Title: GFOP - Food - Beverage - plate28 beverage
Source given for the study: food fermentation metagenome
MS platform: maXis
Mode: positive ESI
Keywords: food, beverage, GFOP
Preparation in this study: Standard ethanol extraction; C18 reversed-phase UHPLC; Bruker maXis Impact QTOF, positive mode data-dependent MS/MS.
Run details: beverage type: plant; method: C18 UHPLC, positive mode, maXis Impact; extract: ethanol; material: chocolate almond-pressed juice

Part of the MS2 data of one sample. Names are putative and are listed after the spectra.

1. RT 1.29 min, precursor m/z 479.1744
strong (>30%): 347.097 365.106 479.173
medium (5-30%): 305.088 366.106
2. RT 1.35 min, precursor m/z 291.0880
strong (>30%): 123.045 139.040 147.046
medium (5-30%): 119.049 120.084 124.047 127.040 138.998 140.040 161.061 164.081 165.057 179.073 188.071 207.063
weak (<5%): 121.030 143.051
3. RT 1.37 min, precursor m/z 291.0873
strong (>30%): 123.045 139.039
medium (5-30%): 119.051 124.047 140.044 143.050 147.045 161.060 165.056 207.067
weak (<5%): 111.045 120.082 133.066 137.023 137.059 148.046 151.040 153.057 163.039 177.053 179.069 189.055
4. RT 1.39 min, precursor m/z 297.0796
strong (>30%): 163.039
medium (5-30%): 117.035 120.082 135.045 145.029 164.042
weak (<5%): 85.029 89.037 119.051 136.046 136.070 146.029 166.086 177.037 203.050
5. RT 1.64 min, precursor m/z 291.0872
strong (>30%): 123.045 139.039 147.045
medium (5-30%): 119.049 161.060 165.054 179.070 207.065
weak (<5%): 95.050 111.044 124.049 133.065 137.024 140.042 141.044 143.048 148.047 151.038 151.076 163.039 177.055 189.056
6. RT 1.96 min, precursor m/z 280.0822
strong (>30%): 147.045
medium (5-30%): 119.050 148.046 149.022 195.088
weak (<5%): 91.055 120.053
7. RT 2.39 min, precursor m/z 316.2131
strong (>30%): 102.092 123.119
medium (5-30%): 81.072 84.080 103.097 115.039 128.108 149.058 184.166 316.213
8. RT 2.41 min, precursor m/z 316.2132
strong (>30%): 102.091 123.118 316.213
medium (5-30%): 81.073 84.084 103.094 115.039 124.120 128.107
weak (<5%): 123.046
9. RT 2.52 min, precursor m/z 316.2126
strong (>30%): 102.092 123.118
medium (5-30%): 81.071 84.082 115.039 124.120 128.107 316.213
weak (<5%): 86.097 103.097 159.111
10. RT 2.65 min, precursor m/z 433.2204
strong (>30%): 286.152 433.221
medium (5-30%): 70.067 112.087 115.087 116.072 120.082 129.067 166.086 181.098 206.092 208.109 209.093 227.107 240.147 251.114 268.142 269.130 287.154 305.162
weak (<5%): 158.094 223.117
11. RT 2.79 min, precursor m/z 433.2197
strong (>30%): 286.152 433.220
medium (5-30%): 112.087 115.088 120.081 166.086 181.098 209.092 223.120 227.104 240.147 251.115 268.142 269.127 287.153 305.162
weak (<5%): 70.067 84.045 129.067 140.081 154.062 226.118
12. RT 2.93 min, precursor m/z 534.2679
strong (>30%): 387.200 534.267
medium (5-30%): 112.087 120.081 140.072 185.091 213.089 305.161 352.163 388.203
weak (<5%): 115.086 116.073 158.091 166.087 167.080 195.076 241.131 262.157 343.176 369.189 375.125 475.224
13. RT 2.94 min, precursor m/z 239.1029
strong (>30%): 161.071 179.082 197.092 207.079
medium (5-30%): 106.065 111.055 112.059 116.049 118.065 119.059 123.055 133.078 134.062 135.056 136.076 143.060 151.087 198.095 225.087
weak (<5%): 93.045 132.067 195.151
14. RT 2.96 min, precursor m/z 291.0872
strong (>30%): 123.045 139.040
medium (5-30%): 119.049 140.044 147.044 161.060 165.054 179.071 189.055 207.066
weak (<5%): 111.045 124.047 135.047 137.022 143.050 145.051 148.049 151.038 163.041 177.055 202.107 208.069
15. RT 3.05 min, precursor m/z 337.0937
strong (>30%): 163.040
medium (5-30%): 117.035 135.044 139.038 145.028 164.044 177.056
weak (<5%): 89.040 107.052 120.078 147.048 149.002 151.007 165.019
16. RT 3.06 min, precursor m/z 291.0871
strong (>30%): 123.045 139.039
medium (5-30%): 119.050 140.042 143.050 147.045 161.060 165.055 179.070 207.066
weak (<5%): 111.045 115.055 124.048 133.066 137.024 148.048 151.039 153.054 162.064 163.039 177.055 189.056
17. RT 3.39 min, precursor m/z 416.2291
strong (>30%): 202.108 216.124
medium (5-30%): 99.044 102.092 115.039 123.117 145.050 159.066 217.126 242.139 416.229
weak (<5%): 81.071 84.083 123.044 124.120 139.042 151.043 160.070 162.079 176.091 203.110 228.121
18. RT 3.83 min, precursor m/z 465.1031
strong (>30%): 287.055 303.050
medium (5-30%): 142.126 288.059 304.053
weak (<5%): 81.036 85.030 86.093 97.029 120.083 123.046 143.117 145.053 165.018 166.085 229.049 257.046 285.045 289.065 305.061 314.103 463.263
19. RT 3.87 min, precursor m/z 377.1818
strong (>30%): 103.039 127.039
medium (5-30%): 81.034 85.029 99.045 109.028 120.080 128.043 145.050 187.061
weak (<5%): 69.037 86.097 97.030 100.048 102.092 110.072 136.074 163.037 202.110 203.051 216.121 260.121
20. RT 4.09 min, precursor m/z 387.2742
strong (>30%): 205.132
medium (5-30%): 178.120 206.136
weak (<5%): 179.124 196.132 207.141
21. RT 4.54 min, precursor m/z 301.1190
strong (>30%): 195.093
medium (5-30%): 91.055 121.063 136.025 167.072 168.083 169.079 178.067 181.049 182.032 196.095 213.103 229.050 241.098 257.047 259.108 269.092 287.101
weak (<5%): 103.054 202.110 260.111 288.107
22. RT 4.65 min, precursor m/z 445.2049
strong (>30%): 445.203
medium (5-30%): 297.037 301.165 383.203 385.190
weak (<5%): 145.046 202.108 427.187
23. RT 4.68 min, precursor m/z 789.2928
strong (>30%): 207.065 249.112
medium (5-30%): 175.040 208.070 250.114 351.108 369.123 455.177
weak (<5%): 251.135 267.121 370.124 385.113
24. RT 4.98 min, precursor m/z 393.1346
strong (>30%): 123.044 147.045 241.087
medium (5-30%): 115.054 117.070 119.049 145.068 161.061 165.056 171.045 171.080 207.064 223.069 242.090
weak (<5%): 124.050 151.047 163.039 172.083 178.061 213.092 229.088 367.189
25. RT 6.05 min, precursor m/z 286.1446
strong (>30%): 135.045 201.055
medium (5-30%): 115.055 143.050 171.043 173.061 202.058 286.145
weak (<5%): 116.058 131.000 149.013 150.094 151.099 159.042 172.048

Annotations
1 (479.1744): Likely formula C18H32O13 ([M+Na]+, ion C18H32NaO13+).
Chance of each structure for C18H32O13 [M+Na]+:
  CC(C)CC(OC1OC(COC2OC(CO)C(O)C(O)C2O)C(O)C(O)C1O)C(=O)O (in silico) (0.09)
  CC1OC(OC2C(O)C(CO)OC(O)C2OC2OC(CO)C(O)C(O)C2O)CCC1O (0.04)
  other (0.87)
2 (291.0880): Level 2: epicatechin | C15H14O6 | [M+H]+ | Oc1cc(O)c2c(c1)OC(c1ccc(O)c(O)c1)C(O)C2 The isomer 3`,4,4`,5,7-Pentahydroxyflavan (Oc1cc(O)c2c(c1)OC(c1ccc(O)c(O)c1)CC2O) fits about as well.
3 (291.0873): epicatechin, C15H14O6, [M+H]+, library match (level 2). SMILES C1c2c(O)cc(O)cc2OC(c2ccc(O)c(O)c2)C1O The spectrum does not separate it from 3`,4,4`,5,7-Pentahydroxyflavan (Oc1cc(O)c2c(c1)OC(c1ccc(O)c(O)c1)CC2O).
4 (297.0796): No confident match or formula.
5 (291.0872): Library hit: epicatechin; C15H14O6; [M+H]+; c1cc(C2Oc3cc(O)cc(O)c3CC2O)cc(O)c1O. Ambiguous: 3`,4,4`,5,7-Pentahydroxyflavan (Oc1cc(O)c2c(c1)OC(c1ccc(O)c(O)c1)CC2O) fits too.
6 (280.0822): Composition C13H14NO6+; not identified further. Likely class: Carboxylic acids and derivatives.
7 (316.2131): Likely formula C16H29NO5 ([M+H]+, ion C16H30NO5+). Likely class: Fatty Acyls.
Chance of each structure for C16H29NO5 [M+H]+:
  COC(=O)CCC(=O)OCCN1C(C)(C)CC(O)CC1(C)C (0.11)
  CC1(C)CC(OC(=O)CCCC(=O)O)CC(C)(C)N1CCO (in silico) (0.03)
  COC(=O)CCC(=O)OC1CC(C)(C)N(CCO)C(C)(C)C1 (in silico) (0.03)
  other (0.83)
8 (316.2132): Likely formula C16H29NO5 ([M+H]+, ion C16H30NO5+). Likely class: Fatty Acyls.
Chance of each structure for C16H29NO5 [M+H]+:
  COC(=O)CCC(=O)OCCN1C(C)(C)CC(O)CC1(C)C (0.11)
  CC1(C)CC(OC(=O)CCCC(=O)O)CC(C)(C)N1CCO (in silico) (0.03)
  COC(=O)CCC(=O)OC1CC(C)(C)N(CCO)C(C)(C)C1 (in silico) (0.03)
  other (0.83)
9 (316.2126): Likely formula C16H29NO5 ([M+H]+, ion C16H30NO5+). Likely class: Fatty Acyls.
Chance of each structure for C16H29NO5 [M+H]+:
  COC(=O)CCC(=O)OCCN1C(C)(C)CC(O)CC1(C)C (0.11)
  CC1(C)CC(OC(=O)CCCC(=O)O)CC(C)(C)N1CCO (in silico) (0.03)
  COC(=O)CCC(=O)OC1CC(C)(C)N(CCO)C(C)(C)C1 (in silico) (0.03)
  other (0.83)
10 (433.2204): Likely formula C20H28N6O5 ([M+H]+, ion C20H29N6O5+). Likely class: Polypeptides.
Chance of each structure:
  N=C(N)NCCCC(NC(=O)C1CCC(=O)N1)C(=O)NC(Cc1ccccc1)C(=O)O as [M+H]+ (in silico) (0.14)
  Glu-Arg-Phe, NC(N)=NCCCC(NC(=O)C(N)CCC(=O)O)C(=O)NC(Cc1ccccc1)C(=O)O as [M+H-H2O]+ (0.04)
  other (0.82)
11 (433.2197): Fragments: 286.152 C11H20N5O4+, 268.142 C11H18N5O3+, 209.092 C10H13N2O3+, 181.098 C9H13N2O2+, 166.086 C9H12NO2+, 120.081 C8H10N+. Likely formula C20H28N6O5 ([M+H]+, ion C20H29N6O5+). Likely class: Polypeptides.
Chance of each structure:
  N=C(N)NCCCC(NC(=O)C1CCC(=O)N1)C(=O)NC(Cc1ccccc1)C(=O)O as [M+H]+ (in silico) (0.14)
  Glu-Arg-Phe, NC(N)=NCCCC(NC(=O)C(N)CCC(=O)O)C(=O)NC(Cc1ccccc1)C(=O)O as [M+H-H2O]+ (0.04)
  other (0.82)
12 (534.2679): Fragment formulas: 387.200 C15H27N6O6+, 352.163 C15H22N5O5+, 213.089 C10H9N6+, 120.081 C8H10N+. Likely formula C24H35N7O7 ([M+H]+, ion C24H36N7O7+).
Chance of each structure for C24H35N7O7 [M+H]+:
  CC(O)C(NC(=O)C1CCC(=O)N1)C(=O)NC(CCCNC(=N)N)C(=O)NC(Cc1ccccc1)C(=O)O (in silico) (0.17)
  other (0.83)
13 (239.1029): Likely formula C11H14N2O4 ([M+H]+, ion C11H15N2O4+).
Chance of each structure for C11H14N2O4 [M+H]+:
  4-[(2-methoxycarbonyl-4-pyridinyl)amino]butanoic acid, COC(=O)c1cc(NCCCC(=O)O)ccn1 (0.27)
  other (0.73)
14 (291.0872): Fragments: 161.060 C10H9O2+, 147.044 C9H7O2+, 139.040 C7H7O3+, 123.045 C7H7O2+. epicatechin, C15H14O6, [M+H]+, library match (level 2). SMILES Oc1cc(O)c2c(c1)OC(c1ccc(O)c(O)c1)C(O)C2 Alternative with the same formula: 3`,4,4`,5,7-Pentahydroxyflavan (Oc1cc(O)c2c(c1)OC(c1ccc(O)c(O)c1)CC2O).
15 (337.0937): Likely formula C16H16O8 ([M+H]+, ion C16H17O8+). Likely class: Cinnamic acids and derivatives.
Chance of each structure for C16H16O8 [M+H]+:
  Dactylifric acid, O=C(C=Cc1ccc(O)c(O)c1)OC1C=C(C(=O)O)CC(O)C1O (0.14)
  3-Caffeoylquinic acid lactone, O=C(C=Cc1ccc(O)c(O)c1)OC1CC2(O)CC(OC2=O)C1O (0.09)
  4-o-caffeoylshikimic acid, O=C(C=Cc1ccc(O)c(O)c1)OC1C(O)C=C(C(=O)O)CC1O (0.07)
  O=C(C=Cc1ccc(O)c(O)c1)OC12CC(O)C(O)C(C1)OC2=O (0.05)
  other (0.65)
16 (291.0871): Assigned ions: 161.060 C10H9O2+, 147.045 C9H7O2+, 139.039 C7H7O3+, 123.045 C7H7O2+. C15H14O6, seen as [M+H]+. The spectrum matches epicatechin, Oc1cc(O)c2c(c1)OC(c1ccc(O)c(O)c1)C(O)C2 (MSI level 2). Could also be 3`,4,4`,5,7-Pentahydroxyflavan (Oc1cc(O)c2c(c1)OC(c1ccc(O)c(O)c1)CC2O).
17 (416.2291): Likely formula C20H33NO8 ([M+H]+, ion C20H34NO8+).
Chance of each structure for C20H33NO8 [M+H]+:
  COC(=O)CCC(=O)OCCN1C(C)(C)CC(OC(=O)CCC(=O)O)CC1(C)C (in silico) (0.17)
  other (0.83)
18 (465.1031): Composition C21H21O12+; not identified further. Likely class: Flavonoids.
19 (377.1818): Composition C17H29O9+; not identified further.
Chance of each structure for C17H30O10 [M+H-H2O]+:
  CCCC(C)OC1OC(COC(=O)CC(C)(O)CC(=O)O)C(O)C(O)C1O (0.11)
  other (0.89)
20 (387.2742): Composition C20H36N4NaO2+; not identified further.
21 (301.1190): Likely formula C16H16N2O4 ([M+H]+, ion C16H17N2O4+). Likely class: Carboxylic acids and derivatives.
Chance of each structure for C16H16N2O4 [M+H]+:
  COC(=O)c1ccc(NC(Cc2ccccc2)C(=O)O)cn1 (in silico) (0.22)
  other (0.78)
22 (445.2049): No confident match or formula.
23 (789.2928): No confident match or formula.
24 (393.1346): Likely formula C23H20O6 ([M+H]+, ion C23H21O6+).
Chance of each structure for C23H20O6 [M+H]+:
  Oc1ccc(C2Oc3c(C=Cc4ccccc4)c(O)cc(O)c3CC2O)cc1O (in silico) (0.17)
  other (0.83)
25 (286.1446): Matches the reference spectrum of Piperine. Formula C17H19NO3, ion [M+H]+, structure c1c(C=CC=CC(=O)N2CCCCC2)ccc2c1OCO2.
